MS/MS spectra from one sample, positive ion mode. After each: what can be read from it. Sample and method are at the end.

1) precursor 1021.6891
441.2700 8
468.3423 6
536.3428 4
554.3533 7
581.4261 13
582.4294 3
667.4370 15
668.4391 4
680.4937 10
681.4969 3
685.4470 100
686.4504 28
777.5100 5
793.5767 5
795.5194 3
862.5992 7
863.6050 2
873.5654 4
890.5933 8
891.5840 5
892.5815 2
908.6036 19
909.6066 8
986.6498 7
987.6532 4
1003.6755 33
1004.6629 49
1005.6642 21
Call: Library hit: Lichenysin C14; C52H92N8O12; [M+H]+; CCCCCCCCCCCCCC1CC(=O)NC(CCC(N)=O)C(=O)NC(CC(C)C)C(=O)NC(CC(C)C)C(=O)NC(CC)C(=O)NC(CC(=O)O)C(=O)NC(CCC)C(=O)NC(C(C)CC)C(=O)O1. Branching and double-bond position are not determined by this spectrum. Observed at 31.7 min.
Annotated peaks: m/z 468.3423 C25H46N3O5+ | m/z 777.5100 C40H69N6O9+ | m/z 795.5194 C35H71N8O12+ | m/z 890.5933 C46H80N7O10+ | m/z 908.6036 C46H82N7O11+ | m/z 1004.6629 C52H90N7O12+

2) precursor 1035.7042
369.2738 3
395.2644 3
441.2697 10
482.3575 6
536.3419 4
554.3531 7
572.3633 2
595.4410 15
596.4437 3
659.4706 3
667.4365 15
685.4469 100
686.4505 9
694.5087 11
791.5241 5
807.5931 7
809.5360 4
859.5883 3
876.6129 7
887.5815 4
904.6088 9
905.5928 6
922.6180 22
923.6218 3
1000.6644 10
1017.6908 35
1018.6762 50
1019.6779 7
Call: Level 2: Lichenysin C15 | C53H94N8O12 | [M+H]+ | CCCC1NC(=O)C(CC(=O)O)NC(=O)C(CC)NC(=O)C(CC(C)C)NC(=O)C(CC(C)C)NC(=O)C(CCC(N)=O)NC(=O)CC(CCCCCCCCCCCC(C)C)OC(=O)C(C(C)CC)NC1=O Chain, branch and double-bond positions are not determined. Observed at 32.7 min.
Annotated peaks: m/z 369.2738 C20H37N2O4+ | m/z 482.3575 C26H48N3O5+ | m/z 791.5241 C36H71N8O11+ | m/z 904.6088 C47H82N7O10+

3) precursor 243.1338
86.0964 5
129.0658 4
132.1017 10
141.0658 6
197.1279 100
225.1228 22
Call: PyroglutamylIsoleucine, C11H18N2O4, [M+H]+, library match (level 2). SMILES CCC(C)C(NC(=O)C1CCC(=O)N1)C(=O)O No standard was run, so an isomer is possible. Observed at 5.8 min.
Annotated peaks: m/z 86.0964 C5H12N+ | m/z 129.0658 C5H9N2O2+ | m/z 132.1017 C6H14NO2+ | m/z 141.0658 C6H9N2O2+ | m/z 197.1279 C10H17N2O2+ | m/z 225.1228 C11H17N2O3+

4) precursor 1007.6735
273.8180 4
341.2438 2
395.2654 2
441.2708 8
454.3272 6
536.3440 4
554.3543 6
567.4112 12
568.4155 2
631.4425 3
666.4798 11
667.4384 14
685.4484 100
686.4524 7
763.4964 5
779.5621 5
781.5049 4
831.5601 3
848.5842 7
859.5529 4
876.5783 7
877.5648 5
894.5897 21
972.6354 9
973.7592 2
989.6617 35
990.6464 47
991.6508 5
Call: Level 3: C51H90N8O12 | [M+H]+ | Lichenysin C13 or isomer | CCCC1NC(=O)C(CC(=O)O)NC(=O)C(CC)NC(=O)C(CC(C)C)NC(=O)C(CC(C)C)NC(=O)C(CCC(N)=O)NC(=O)CC(CCCCCCCCCC(C)C)OC(=O)C(C(C)CC)NC1=O Chain, branch and double-bond positions are not determined. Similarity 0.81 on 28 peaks. Observed at 30.1 min.
Annotated peaks: m/z 685.4484 C33H61N6O9+

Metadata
Organism listed for the study: Bacteria
MS platform: LTQ Orbitrap
Medium: ISP-2 broth with sea salt
Material: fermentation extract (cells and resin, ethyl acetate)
Strain: isolate KP129
Method: LTQ Orbitrap positive mode
Title: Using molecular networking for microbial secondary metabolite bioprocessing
Keywords: Actinomycetes, Bacillus
